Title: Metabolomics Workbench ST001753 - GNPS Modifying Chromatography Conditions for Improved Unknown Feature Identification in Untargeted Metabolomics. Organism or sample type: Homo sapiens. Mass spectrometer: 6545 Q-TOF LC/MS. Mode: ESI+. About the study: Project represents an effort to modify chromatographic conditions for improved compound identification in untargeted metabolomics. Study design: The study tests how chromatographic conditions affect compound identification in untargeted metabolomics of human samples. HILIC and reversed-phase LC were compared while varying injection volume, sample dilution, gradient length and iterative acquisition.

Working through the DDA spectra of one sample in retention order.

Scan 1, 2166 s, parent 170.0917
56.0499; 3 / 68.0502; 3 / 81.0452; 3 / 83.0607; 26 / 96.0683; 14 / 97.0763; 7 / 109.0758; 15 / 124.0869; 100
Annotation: 1-Methyl-L-histidine, Cn1cnc(CC(N)C(=O)O)c1 or a close isomer (C7H11N3O2, [M+H]+). Likely class: Carboxylic acids and derivatives. (p = 0.96).
Structure candidates for C7H11N3O2 [M+H]+, most likely first: 1-Methyl-L-histidine, Cn1cnc(CC(N)C(=O)O)c1 44%; not listed 56%

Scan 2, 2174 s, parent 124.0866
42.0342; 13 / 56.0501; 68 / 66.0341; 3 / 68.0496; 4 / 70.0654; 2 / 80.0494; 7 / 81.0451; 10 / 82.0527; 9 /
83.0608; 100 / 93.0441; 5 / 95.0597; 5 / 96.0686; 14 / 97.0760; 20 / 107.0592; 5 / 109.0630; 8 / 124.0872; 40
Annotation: The ion is C6H10N3+. (p = 1.00)

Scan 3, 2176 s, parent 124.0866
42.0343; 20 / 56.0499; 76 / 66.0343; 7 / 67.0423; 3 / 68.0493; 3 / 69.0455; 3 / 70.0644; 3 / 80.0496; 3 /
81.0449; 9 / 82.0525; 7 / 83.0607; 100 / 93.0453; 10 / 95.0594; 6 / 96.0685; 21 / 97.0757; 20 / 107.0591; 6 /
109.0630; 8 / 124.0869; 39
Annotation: The ion is C6H10N3+. (p = 1.00)

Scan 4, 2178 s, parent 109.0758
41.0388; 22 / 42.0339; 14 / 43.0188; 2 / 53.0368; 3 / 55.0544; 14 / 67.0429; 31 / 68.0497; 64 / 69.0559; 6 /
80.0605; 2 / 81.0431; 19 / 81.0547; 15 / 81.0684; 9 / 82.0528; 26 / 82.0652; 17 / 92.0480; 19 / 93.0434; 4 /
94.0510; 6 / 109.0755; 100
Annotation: The ion is C6H9N2+. (p = 1.00)

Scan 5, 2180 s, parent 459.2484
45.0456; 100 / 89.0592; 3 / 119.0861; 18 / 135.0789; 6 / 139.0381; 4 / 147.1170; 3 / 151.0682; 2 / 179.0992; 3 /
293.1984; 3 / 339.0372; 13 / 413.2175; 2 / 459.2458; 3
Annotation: No annotation.

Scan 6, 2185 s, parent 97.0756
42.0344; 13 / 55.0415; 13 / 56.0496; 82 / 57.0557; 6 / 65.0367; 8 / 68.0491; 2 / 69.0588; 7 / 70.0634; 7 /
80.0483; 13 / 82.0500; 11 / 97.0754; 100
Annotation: The ion is C5H9N2+. (p = 1.00)

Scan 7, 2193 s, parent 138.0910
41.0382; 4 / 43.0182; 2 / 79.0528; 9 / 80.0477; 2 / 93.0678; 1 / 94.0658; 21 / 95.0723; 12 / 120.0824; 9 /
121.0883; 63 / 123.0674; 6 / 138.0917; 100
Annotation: Ion C8H12NO+, likely [M+H]+ of C8H11NO; structure open. (p = 0.73).
Structure candidates, most likely first: 2,4,6-Trimethylpyridine 1-oxide, Cc1cc(C)[n+]([O-])c(C)c1 as [M+H]+ 25%; 1-hydroxy-2,4,5-trimethylpyridin-1-ium, Cc1cc(C)[n+](O)cc1C as [M]+ 13%; 1-hydroxy-2,3,6-trimethylpyridin-1-ium, Cc1ccc(C)[n+](O)c1C as [M]+ 9%; 1-hydroxy-2,3,4-trimethylpyridin-1-ium, Cc1cc[n+](O)c(C)c1C as [M]+ 7%; 2,3,5-trimethyl-1-oxidopyridin-1-ium, Cc1cc(C)c(C)[n+]([O-])c1 as [M+H]+ 4%; not listed 42%

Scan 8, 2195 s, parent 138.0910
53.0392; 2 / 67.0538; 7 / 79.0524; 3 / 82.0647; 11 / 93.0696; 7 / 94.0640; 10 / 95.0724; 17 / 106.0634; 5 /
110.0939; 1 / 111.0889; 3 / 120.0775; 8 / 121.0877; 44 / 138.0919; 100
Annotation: Ion C8H12NO+, likely [M+H]+ of C8H11NO; structure open. (p = 0.83)

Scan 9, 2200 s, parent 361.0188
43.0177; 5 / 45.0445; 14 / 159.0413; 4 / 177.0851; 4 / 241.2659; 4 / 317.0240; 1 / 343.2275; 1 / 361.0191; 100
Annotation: No confident match or formula.

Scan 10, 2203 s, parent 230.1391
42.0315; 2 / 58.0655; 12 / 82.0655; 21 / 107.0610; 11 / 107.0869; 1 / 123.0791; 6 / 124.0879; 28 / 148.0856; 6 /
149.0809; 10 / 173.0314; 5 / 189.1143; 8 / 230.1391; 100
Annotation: The ion is C12H16N5+. (p = 0.94)

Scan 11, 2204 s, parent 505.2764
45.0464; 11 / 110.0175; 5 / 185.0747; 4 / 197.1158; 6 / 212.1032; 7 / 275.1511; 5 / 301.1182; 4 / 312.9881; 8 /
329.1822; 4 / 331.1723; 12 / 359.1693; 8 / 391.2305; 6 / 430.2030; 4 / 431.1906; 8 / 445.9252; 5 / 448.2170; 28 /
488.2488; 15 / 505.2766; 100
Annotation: Unassigned.

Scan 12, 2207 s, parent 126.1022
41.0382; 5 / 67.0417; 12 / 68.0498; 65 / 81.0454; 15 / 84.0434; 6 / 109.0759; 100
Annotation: Ion C6H12N3+, likely [M+H]+ of C6H11N3; structure open. Likely class: Organonitrogen compounds. (p = 0.97)

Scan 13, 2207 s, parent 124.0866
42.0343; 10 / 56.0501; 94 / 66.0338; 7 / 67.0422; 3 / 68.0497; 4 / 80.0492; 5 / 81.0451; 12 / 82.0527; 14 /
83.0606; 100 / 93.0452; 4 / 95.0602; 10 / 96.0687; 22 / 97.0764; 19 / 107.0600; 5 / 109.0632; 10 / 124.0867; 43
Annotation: The ion is C6H10N3+. (p = 1.00)

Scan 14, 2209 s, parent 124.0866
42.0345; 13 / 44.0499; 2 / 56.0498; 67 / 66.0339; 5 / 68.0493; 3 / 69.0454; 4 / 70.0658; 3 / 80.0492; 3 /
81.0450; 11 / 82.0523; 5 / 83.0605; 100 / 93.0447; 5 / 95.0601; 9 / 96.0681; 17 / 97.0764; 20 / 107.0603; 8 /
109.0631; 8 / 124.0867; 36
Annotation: The ion is C6H10N3+. (p = 1.00)

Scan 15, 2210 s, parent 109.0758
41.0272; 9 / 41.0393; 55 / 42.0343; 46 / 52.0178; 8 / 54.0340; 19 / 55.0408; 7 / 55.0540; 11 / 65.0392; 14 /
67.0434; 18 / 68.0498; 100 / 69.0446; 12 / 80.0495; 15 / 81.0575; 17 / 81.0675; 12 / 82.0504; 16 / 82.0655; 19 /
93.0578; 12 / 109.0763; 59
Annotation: The ion is C6H9N2+. (p = 1.00) May be an in-source fragment of 12.

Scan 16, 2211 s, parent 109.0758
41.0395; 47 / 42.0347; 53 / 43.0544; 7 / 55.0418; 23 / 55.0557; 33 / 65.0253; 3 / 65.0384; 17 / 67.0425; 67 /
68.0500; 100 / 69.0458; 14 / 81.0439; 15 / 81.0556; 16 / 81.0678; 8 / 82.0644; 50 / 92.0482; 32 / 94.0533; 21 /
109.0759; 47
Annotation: The ion is C6H9N2+. (p = 1.00)

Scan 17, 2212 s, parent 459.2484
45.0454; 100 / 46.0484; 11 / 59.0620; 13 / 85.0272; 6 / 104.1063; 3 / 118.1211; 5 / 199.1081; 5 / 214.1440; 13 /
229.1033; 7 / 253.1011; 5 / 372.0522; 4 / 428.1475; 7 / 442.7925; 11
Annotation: No confident match or formula.

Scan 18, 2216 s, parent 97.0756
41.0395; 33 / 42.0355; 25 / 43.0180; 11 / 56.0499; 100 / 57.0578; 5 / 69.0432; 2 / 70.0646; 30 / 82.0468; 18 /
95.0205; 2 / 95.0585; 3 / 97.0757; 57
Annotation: The ion is C5H9N2+. (p = 1.00)

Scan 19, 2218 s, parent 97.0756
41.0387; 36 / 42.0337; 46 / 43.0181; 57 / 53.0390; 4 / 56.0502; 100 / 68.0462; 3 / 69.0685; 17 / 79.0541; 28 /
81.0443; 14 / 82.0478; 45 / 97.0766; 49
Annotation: The ion is C5H9N2+. (p = 1.00)

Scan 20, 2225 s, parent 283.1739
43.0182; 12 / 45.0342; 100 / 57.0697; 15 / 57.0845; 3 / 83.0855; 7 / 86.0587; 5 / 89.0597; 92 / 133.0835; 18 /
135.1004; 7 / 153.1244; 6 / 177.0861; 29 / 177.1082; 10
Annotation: Best structure, with high confidence: Hexaethylene glycol, OCCOCCOCCOCCOCCOCCO (C12H26O7, [M+H]+). Likely class: Organooxygen compounds. (p = 0.94).
Structure candidates for C12H26O7 [M+H]+, most likely first: Hexaethylene glycol, OCCOCCOCCOCCOCCOCCO 94%; not listed 6%

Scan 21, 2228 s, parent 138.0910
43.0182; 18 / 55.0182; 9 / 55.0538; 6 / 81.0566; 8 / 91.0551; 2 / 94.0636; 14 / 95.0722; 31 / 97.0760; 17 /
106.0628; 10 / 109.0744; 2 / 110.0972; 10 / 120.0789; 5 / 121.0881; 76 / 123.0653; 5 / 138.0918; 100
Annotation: Ion C8H12NO+, likely [M+H]+ of C8H11NO; structure open. (p = 0.71).
Structure candidates, most likely first: 2,4,6-Trimethylpyridine 1-oxide, Cc1cc(C)[n+]([O-])c(C)c1 as [M+H]+ 25%; 1-hydroxy-2,4,5-trimethylpyridin-1-ium, Cc1cc(C)[n+](O)cc1C as [M]+ 13%; 1-hydroxy-2,3,6-trimethylpyridin-1-ium, Cc1ccc(C)[n+](O)c1C as [M]+ 9%; 1-hydroxy-2,3,4-trimethylpyridin-1-ium, Cc1cc[n+](O)c(C)c1C as [M]+ 7%; 2,3,5-trimethyl-1-oxidopyridin-1-ium, Cc1cc(C)c(C)[n+]([O-])c1 as [M+H]+ 4%; not listed 42%

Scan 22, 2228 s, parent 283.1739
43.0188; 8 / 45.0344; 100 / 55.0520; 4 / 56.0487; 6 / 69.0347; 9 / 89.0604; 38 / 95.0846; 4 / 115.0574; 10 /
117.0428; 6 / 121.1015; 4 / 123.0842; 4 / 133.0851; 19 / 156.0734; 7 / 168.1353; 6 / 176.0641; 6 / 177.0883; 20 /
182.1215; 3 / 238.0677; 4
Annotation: Best structure, with high confidence: Hexaethylene glycol, OCCOCCOCCOCCOCCOCCO (C12H26O7, [M+H]+). (p = 0.92).
Structure candidates for C12H26O7 [M+H]+, most likely first: Hexaethylene glycol, OCCOCCOCCOCCOCCOCCO 92%; not listed 8%

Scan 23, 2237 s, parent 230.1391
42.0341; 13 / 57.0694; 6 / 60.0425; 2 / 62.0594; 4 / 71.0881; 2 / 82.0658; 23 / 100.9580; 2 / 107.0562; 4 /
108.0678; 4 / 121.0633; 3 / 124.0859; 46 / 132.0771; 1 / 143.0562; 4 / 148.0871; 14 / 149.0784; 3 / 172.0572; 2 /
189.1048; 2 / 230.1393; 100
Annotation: The ion is C12H16N5+. Likely class: Diazines. (p = 0.94)

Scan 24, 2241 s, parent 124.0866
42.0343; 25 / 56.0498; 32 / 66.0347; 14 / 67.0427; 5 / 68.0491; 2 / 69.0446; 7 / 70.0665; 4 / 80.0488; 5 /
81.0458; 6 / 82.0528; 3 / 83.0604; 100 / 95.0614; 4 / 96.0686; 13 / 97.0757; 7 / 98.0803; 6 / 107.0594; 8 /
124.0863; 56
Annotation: The ion is C6H10N3+. (p = 1.00)

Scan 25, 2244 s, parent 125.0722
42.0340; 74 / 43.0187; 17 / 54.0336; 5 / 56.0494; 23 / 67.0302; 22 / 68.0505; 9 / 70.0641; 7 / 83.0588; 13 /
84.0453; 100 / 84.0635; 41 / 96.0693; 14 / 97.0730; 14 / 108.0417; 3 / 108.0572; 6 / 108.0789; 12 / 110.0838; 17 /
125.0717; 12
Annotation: The ion is C6H9N2O+. (p = 0.91)

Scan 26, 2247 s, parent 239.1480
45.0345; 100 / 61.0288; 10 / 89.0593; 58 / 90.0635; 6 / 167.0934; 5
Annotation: Ion C10H23O6+, likely [M+H]+ of C10H22O6; structure open. (p = 0.99).
Structure candidates for C10H22O6 [M+H]+, most likely first: pentaethylene glycol, OCCOCCOCCOCCOCCO 30%; not listed 70%

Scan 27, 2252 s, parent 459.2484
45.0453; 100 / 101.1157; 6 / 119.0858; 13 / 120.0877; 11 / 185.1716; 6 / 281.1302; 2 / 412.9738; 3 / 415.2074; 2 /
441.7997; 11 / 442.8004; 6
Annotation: Not annotated.

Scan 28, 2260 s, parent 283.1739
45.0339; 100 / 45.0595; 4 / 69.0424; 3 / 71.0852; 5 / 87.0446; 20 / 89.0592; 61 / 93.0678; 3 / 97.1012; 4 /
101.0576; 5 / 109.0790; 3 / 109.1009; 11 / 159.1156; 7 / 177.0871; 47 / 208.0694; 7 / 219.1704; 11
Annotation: Best structure, with high confidence: Hexaethylene glycol, OCCOCCOCCOCCOCCOCCO (C12H26O7, [M+H]+). (p = 0.92).
Structure candidates for C12H26O7 [M+H]+, most likely first: Hexaethylene glycol, OCCOCCOCCOCCOCCOCCO 92%; not listed 8%

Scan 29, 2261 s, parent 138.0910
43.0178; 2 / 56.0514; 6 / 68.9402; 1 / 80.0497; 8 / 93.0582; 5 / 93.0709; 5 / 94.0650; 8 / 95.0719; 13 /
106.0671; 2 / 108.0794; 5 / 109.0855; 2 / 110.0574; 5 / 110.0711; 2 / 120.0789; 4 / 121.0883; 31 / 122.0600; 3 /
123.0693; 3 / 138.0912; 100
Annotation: The ion is C8H12NO+. (p = 1.00).
Structure candidates for C8H12NO [M]+, most likely first: 1-hydroxy-3,4,5-trimethylpyridin-1-ium, Cc1c[n+](O)cc(C)c1C 9%; 1-hydroxy-2,4,5-trimethylpyridin-1-ium, Cc1cc(C)[n+](O)cc1C 6%; 1-hydroxy-2,4,6-trimethylpyridin-1-ium, Cc1cc(C)[n+](O)c(C)c1 6%; 1-hydroxy-2,3,4-trimethylpyridin-1-ium, Cc1cc[n+](O)c(C)c1C 5%; not listed 74%
